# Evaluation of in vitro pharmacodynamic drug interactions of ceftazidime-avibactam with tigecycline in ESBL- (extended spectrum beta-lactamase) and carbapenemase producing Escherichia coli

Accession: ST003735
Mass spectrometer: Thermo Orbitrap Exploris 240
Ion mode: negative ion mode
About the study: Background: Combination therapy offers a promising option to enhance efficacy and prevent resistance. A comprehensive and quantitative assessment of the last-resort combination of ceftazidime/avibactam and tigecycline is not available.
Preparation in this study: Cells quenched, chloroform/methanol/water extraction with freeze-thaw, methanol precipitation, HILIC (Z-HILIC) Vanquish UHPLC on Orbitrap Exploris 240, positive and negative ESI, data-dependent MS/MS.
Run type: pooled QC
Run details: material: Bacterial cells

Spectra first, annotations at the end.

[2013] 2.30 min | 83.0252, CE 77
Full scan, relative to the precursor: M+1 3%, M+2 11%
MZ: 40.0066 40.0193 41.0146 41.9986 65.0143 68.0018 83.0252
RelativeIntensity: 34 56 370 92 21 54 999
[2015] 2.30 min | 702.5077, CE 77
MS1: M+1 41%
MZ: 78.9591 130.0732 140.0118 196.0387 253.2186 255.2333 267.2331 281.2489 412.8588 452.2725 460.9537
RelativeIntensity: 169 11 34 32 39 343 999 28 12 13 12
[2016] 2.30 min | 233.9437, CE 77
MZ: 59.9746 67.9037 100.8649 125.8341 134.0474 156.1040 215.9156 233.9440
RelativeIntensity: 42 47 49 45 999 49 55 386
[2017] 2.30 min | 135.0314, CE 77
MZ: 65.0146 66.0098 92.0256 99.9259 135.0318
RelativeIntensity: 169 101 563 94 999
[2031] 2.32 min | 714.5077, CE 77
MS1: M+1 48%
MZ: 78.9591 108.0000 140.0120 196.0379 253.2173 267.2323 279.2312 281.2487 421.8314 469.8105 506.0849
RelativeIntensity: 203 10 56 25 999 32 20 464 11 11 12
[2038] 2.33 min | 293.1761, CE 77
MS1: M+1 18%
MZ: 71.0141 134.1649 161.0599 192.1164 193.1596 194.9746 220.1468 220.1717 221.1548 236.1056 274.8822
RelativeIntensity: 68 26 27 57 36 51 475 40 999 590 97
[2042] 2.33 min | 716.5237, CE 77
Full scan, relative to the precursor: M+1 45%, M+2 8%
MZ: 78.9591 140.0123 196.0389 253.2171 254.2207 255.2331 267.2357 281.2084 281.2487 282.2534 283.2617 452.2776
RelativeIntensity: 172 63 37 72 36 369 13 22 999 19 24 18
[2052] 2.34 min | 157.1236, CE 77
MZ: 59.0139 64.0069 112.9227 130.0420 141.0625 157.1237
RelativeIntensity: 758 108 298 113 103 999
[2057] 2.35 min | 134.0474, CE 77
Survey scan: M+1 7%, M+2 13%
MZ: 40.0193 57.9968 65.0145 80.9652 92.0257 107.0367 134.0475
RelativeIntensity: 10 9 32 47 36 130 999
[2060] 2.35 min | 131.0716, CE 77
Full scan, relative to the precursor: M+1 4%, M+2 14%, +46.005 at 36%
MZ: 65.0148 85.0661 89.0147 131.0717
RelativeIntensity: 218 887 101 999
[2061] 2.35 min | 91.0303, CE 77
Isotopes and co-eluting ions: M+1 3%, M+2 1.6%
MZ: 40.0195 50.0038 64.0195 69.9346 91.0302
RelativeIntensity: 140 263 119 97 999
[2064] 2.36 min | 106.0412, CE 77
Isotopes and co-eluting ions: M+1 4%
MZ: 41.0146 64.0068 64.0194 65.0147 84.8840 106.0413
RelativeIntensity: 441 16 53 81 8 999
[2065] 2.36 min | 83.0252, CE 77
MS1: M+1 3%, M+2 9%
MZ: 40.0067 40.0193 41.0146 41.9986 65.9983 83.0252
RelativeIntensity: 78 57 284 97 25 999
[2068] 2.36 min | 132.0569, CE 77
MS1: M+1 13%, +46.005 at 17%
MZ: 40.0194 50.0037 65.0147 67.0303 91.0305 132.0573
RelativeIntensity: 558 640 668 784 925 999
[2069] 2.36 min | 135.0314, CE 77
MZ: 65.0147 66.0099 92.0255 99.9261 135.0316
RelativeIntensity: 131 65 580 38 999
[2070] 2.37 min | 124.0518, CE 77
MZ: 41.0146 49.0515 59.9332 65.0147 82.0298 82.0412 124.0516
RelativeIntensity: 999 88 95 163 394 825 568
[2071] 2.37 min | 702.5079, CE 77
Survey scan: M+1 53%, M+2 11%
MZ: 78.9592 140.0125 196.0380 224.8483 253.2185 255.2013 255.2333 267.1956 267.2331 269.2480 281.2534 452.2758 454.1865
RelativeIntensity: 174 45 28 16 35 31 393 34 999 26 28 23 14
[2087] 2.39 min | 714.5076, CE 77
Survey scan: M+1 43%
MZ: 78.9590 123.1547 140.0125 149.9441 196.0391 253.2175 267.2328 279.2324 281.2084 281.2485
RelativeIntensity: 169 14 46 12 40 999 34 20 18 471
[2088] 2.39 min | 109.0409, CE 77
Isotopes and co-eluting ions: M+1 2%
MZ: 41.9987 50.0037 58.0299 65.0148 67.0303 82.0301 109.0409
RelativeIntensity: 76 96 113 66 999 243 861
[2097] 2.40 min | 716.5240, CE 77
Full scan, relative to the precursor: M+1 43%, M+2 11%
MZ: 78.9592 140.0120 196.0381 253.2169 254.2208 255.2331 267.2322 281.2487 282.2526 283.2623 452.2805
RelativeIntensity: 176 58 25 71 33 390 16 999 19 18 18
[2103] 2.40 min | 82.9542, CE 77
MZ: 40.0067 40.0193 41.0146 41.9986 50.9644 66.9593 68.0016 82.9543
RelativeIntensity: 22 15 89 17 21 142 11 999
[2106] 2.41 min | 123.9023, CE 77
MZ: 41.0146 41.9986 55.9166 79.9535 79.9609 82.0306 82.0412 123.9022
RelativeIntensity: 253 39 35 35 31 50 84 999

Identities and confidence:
2013 (83.0252): Composition C3H3N2O-; not identified further.
Peaks: 83.0252 precursor | 68.0018 C2N2O-• | 65.0143 C3HN2- (loss of H2O) | 41.9986 CNO- (loss of C2H3N) | 40.0193 C2H2N- (loss of HNCO)
2015 (702.5077): Head-group and chain ions give phosphatidylethanolamine: PE 16:0_17:1, C38H74NO8P, [M-H]-.
Peaks: 267.2331 C17H31O2- | 255.2333 C16H31O2- | 78.9591 O3P-
2016 (233.9437): Not annotated.
2017 (135.0314): Composition C5H3N4O-; not identified further.
Peaks: 135.0318 precursor | 92.0256 C4H2N3- (loss of HNCO) | 65.0146 C3HN2- (loss of C2H2N2O)
2031 (714.5077): Fragments are those of a phosphatidylethanolamine. Mass fits PE 16:1_18:1, C39H74NO8P, as [M-H]-.
Peaks: 281.2487 C18H33O2- | 253.2173 C16H29O2- | 140.0120 C2H7NO4P- | 78.9591 O3P-
2038 (293.1761): Not annotated.
2042 (716.5237): Lipid: PE 16:0_18:1 (C39H76NO8P, [M-H]-).
Peaks: 281.2487 C18H33O2- | 255.2331 C16H31O2- | 253.2171 C16H29O2- | 140.0123 C2H7NO4P- | 78.9591 O3P-
2052 (157.1236): Ion C9H17O2-, likely [M-H]- of C9H18O2; structure open.
Peaks: 157.1237 precursor | 59.0139 C2H3O2- (loss of C7H14)
Ranked candidates for C9H18O2 [M-H]-: 3,5,5-trimethyl-hexanoic acid, CC(CC(=O)O)CC(C)(C)C, p=0.33 | Heptyl acetate, CCCCCCCOC(C)=O, p=0.03 | something else, p=0.64
2057 (134.0474): Composition C5H4N5-; not identified further. May be an in-source fragment.
Peaks: 134.0475 precursor | 107.0367 C4H3N4- (loss of HCN) | 92.0257 C4H2N3- (loss of CH2N2) | 65.0145 C3HN2- (loss of C2H3N3) | 40.0193 C2H2N- (loss of C3H2N4)
2060 (131.0716): Composition C6H11O3-; not identified further.
Peaks: 131.0717 precursor | 85.0661 C5H9O- (loss of CH2O2)
2061 (91.0303): Composition C5H3N2-; not identified further.
Peaks: 91.0302 precursor | 64.0195 C4H2N- (loss of HCN) | 50.0038 C3N- (loss of C2H3N)
2064 (106.0412): Composition C5H4N3-; not identified further. May be an in-source fragment.
Peaks: 106.0413 precursor | 65.0147 C3HN2- (loss of C2H3N) | 64.0194 C4H2N- (loss of CH2N2)
2065 (83.0252): Composition C3H3N2O-; not identified further.
Peaks: 83.0252 precursor | 65.9983 C3NO- (loss of NH3) | 41.9986 CNO- (loss of C2H3N) | 40.0193 C2H2N- (loss of HNCO)
2068 (132.0569): Ion C7H6N3-, likely [M-H]- of C7H7N3; structure open.
Peaks: 132.0573 precursor | 91.0305 C5H3N2- (loss of C2H3N) | 67.0303 C3H3N2- (loss of C4H3N) | 65.0147 C3HN2- (loss of C4H5N) | 50.0037 C3N- (loss of C4H6N2) | 40.0194 C2H2N- (loss of C5H4N2)
2069 (135.0314): Composition C5H3N4O-; not identified further. Class: Imidazopyrimidines.
Peaks: 135.0316 precursor | 92.0255 C4H2N3- (loss of HNCO) | 65.0147 C3HN2- (loss of C2H2N2O)
2070 (124.0518): Composition C5H6N3O-; not identified further.
Peaks: 124.0516 precursor | 82.0412 C3H4N3- (loss of C2H2O) | 82.0298 C4H4NO- (loss of CH2N2) | 65.0147 C3HN2- (loss of C2H5NO)
2071 (702.5079): Head-group and chain ions give phosphatidylethanolamine: PE 16:0_17:1, C38H74NO8P, [M-H]-.
Peaks: 267.2331 C17H31O2- | 255.2333 C16H31O2- | 140.0125 C2H7NO4P- | 78.9592 O3P-
2087 (714.5076): [M-H]- of PE 16:1_18:1, C39H74NO8P (rule-based lipid annotation).
Peaks: 281.2485 C18H33O2- | 253.2175 C16H29O2- | 140.0125 C2H7NO4P- | 78.9590 O3P-
2088 (109.0409): Composition C5H5N2O-; not identified further.
Peaks: 109.0409 precursor | 82.0301 C4H4NO- (loss of HCN) | 67.0303 C3H3N2- (loss of C2H2O) | 65.0148 C3HN2- (loss of C2H4O) | 50.0037 C3N- (loss of C2H5NO) | 41.9987 CNO- (loss of C4H5N)
2097 (716.5240): PE 16:0_18:1, C39H76NO8P, [M-H]-; phosphatidylethanolamine by its class-specific fragments.
Peaks: 281.2487 C18H33O2- | 255.2331 C16H31O2- | 253.2169 C16H29O2- | 140.0120 C2H7NO4P- | 78.9592 O3P-
2103 (82.9542): Unassigned.
2106 (123.9023): Unknown.
